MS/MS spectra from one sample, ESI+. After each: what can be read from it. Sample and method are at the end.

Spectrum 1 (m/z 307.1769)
307.1764 / 702 [C15H23N4O3+ (precursor)]
290.1497 / 90
248.1280 / 42
247.1434 / 45
177.0547 / 999 [C10H9O3+ feruloyl acylium]
145.0284 / 140 [C9H5O2+]
131.1294 / 83 [C5H15N4+ from *NCCCCN=C(N)N]
115.0870 / 44
114.1028 / 198 [C5H12N3+ from *CCCCN=C(N)N]
72.0814 / 40 [C4H10N+]
ID: Level 2: Feruloyl agmatine | C15H22N4O3 | [M+H]+ | COc1cc(C=CC(=O)NCCCCN=C(N)N)ccc1O. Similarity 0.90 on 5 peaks. Retention 111 s.

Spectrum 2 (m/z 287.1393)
287.1393 / 550 [C16H19N2O3+ (precursor)]
269.1578 / 50
269.1286 / 999 [C16H17N2O2+]
251.1188 / 103 [C16H15N2O+]
209.1084 / 83 [C14H13N2+]
201.2291 / 41
140.0712 / 45 [C7H10NO2+]
133.0419 / 39
115.8362 / 43
58.0754 / 33
ID: C16H19N2O3+; most likely C16H18N2O3 as [M+H]+. No structure assigned. Class: Harmala alkaloids. Retention 137 s.
Structure candidates for C16H18N2O3 [M+H]+, most likely first: OCC(O)C(O)CCc1nccc2c1[nH]c1ccccc12 (in silico) 0.11 | not listed 0.89

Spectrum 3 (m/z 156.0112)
156.0116 / 86 [C6H6NO2S+ (precursor)]
113.9641 / 31
110.0604 / 295
108.0448 / 999 [C6H6NO+]
92.0500 / 787 [C6H6N+]
80.0501 / 44 [C5H6N+]
79.0184 / 33
72.9378 / 30
68.0502 / 199 [C4H6N+]
65.0393 / 229 [C5H5+]
ID: Composition C6H6NO2S+; not identified further. Class: Benzene and substituted derivatives. Retention 139 s.

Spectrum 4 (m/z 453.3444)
453.3431 / 999 [C24H45N4O4+ (precursor)]
435.3333 / 719 [C24H43N4O3+]
340.2594 / 70 [C18H34N3O3+]
322.2500 / 415 [C18H32N3O2+]
228.1594 / 145 [C12H22NO3+]
226.1919 / 125 [C12H24N3O+]
209.1647 / 457 [C12H21N2O+]
114.0917 / 421 [C6H12NO+]
113.1078 / 76 [C6H13N2+]
96.0814 / 158 [C6H10N+]
ID: Composition C24H45N4O4+; not identified further. Class: Lactams. Retention 161 s.

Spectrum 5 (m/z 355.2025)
355.2018 / 999 [C21H27N2O3+ (precursor)]
268.1334 / 57 [C17H18NO2+]
192.0659 / 64 [C10H10NO3+]
166.0865 / 58 [C9H12NO2+]
146.0601 / 329 [C9H8NO+]
131.0493 / 61 [C9H7O+]
120.0811 / 157 [C8H10N+]
105.0703 / 140 [C8H9+]
103.0546 / 82 [C8H7+]
60.0816 / 130 [C3H10N+]
ID: Composition C21H27N2O3+; not identified further. Class: Carboxylic acids and derivatives. Retention 167 s.

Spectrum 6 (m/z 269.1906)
269.1901 / 999 [C19H25O+ (precursor)]
251.1793 / 179 [C19H23+]
241.1951 / 187 [C18H25+]
223.1480 / 112 [C17H19+]
213.1657 / 92
211.1486 / 145 [C16H19+]
199.1124 / 85 [C14H15O+]
195.1175 / 86 [C15H15+]
155.0855 / 81 [C12H11+]
77.0557 / 104
ID: Composition C19H25O+; not identified further. Retention 175 s.

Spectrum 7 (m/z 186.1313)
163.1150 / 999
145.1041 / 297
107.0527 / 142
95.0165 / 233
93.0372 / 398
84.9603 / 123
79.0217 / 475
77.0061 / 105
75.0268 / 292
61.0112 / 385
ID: No annotation. Retention 202 s.

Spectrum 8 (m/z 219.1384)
219.1383 / 836 [C14H19O2+ (precursor)]
201.1280 / 167 [C14H17O+]
183.1167 / 176 [C14H15+]
175.0751 / 77 [C11H11O2+]
173.1323 / 190 [C13H17+]
161.0962 / 129 [C11H13O+]
159.1168 / 999 [C12H15+]
157.1010 / 268 [C12H13+]
131.0852 / 91 [C10H11+]
121.1011 / 87 [C9H13+]
ID: Composition C14H19O2+; not identified further. Retention 216 s.

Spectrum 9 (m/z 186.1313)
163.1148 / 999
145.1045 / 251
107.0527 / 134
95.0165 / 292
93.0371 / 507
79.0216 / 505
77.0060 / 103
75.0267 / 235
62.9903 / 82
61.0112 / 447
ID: Unknown. Retention 217 s.

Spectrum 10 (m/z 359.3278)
359.3275 / 496 [C20H43N2O3+ (precursor)]
341.3160 / 779 [C20H41N2O2+]
340.0436 / 62
324.2900 / 999 [C20H38NO2+]
308.1592 / 87
209.2240 / 60
77.0379 / 82 [C6H5+]
77.0338 / 67
73.0658 / 58 [C4H9O+]
72.0816 / 475 [C4H10N+]
ID: C20H43N2O3+; most likely C20H42N2O3 as [M+H]+. No structure assigned. Retention 241 s.
Structure candidates for C20H42N2O3 [M+H]+, most likely first: NCCCCNC(=O)CCCCCCCCC(O)CCCCCCO (in silico) 0.09 | NCCCCNC(=O)CCCCCCCC(O)CCCCCCCO (in silico) 0.07 | not listed 0.84

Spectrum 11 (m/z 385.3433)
385.3421 / 262 [C22H45N2O3+ (precursor)]
367.3323 / 999 [C22H43N2O2+]
350.3055 / 830 [C22H40NO2+]
348.3047 / 61
229.9223 / 59
168.1894 / 63
144.0125 / 64
137.1609 / 51
95.0861 / 64 [C7H11+]
72.0814 / 439 [C4H10N+]
ID: C22H45N2O3+; most likely C22H44N2O3 as [M+H]+. No structure assigned. Retention 249 s.

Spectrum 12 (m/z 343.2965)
325.3213 / 150
308.2937 / 148
308.1637 / 38
240.2324 / 999 [C15H30NO+]
220.9536 / 31
82.9457 / 29
72.0815 / 103 [C4H10N+]
62.9349 / 26
ID: Composition C19H39N2O3+; not identified further. Retention 253 s.

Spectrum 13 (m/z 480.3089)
480.3089 / 130 [C23H47NO7P+ (precursor)]
462.2994 / 89 [C23H45NO6P+]
359.1180 / 49
281.1546 / 55
273.1485 / 51
266.1537 / 55 [C11H25NO4P+]
184.0734 / 999 [C5H15NO4P+]
125.0000 / 77 [C2H6O4P+]
104.1074 / 925 [C5H14NO+]
86.0974 / 203 [C5H12N+]
ID: LPC 15:1, C23H46NO7P, [M+H]+; lysophosphatidylcholine by its class-specific fragments. Retention 283 s.

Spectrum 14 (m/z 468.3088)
468.3082 / 152 [C22H47NO7P+ (precursor)]
450.2976 / 73 [C22H45NO6P+]
285.2424 / 41 [C17H33O3+]
184.0734 / 999 [C5H15NO4P+]
124.9995 / 54 [C2H6O4P+]
104.1074 / 854 [C5H14NO+]
86.0970 / 179 [C5H12N+]
60.0815 / 51 [C3H10N+]
ID: [M+H]+ of LPC 14:0, C22H46NO7P (rule-based lipid annotation). Retention 284 s.

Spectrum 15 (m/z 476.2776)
335.2577 / 999 [C21H35O3+]
308.2227 / 177 [C18H30NO3+]
304.2641 / 131 [C20H34NO+]
121.1015 / 103 [C9H13+]
95.0861 / 185 [C7H11+]
93.0704 / 133 [C7H9+]
81.0703 / 187 [C6H9+]
77.0525 / 106
67.0549 / 133 [C5H7+]
62.0608 / 428 [C2H8NO+]
ID: Lipid: LPE 18:3 (C23H42NO7P, [M+H]+). Retention 285 s.

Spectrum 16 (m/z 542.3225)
542.3213 / 152 [C26H50NNaO7P+ (precursor)]
483.2491 / 387 [C23H41NaO7P+]
337.2735 / 294
146.9818 / 999 [C2H5NaO4P+]
104.1077 / 55 [C5H14NO+]
95.0864 / 104 [C7H11+]
86.0971 / 377 [C5H12N+]
81.0709 / 88 [C6H9+]
69.0706 / 56 [C5H9+]
67.0551 / 71 [C5H7+]
ID: C26H50NNaO7P+; most likely C26H50NO7P as [M+Na]+. No structure assigned. Class: Glycerophospholipids. Retention 297 s.

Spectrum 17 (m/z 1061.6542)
991.5601 / 43
542.3244 / 250
483.2481 / 336
315.0364 / 49
241.2905 / 41 [C17H37+]
197.7914 / 38
146.9819 / 70 [C2H5NaO4P+]
104.1074 / 999 [C5H14NO+]
86.0969 / 137 [C5H12N+]
73.0062 / 38
ID: Composition C52H100N2NaO14P2+; not identified further. Retention 303 s.

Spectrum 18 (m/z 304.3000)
304.2998 / 999 [C21H38N+ (precursor)]
212.2375 / 288 [C14H30N+]
175.9229 / 24
123.0402 / 20
97.8919 / 20
91.0548 / 571 [C7H7+]
77.0610 / 25
58.0660 / 180 [C3H8N+]
ID: Composition C21H38N+; not identified further. Class: Benzene and substituted derivatives. Retention 311 s.

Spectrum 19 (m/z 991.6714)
572.4785 / 66
496.3436 / 296
386.7890 / 65
184.0734 / 879 [C5H15NO4P+]
104.1075 / 999 [C5H14NO+]
86.0971 / 173 [C5H12N+]
72.0807 / 53 [C4H10N+]
ID: Composition C48H101N2O14P2+; not identified further. Class: Glycerophospholipids. Retention 313 s.

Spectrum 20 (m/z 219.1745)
219.1752 / 127 [C15H23O+ (precursor)]
121.1014 / 999 [C9H13+]
119.0861 / 29
93.0704 / 48 [C7H9+]
83.0497 / 250 [C5H7O+]
78.0914 / 21
ID: Composition C15H23O+; not identified further. Retention 342 s.
Structure candidates for C15H22O [M+H]+, most likely first: Curlone, C=C1C=CC(C(C)CC(=O)C=C(C)C)CC1 0.30 | not listed 0.70

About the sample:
Organism listed for the study: Homo sapiens
MS platform: Q Exactive
Study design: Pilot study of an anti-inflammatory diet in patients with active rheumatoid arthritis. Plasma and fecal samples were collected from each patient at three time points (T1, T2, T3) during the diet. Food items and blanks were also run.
Extract: methanol-water (1:1)
Method: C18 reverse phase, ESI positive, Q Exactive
Material: food: bread
Study: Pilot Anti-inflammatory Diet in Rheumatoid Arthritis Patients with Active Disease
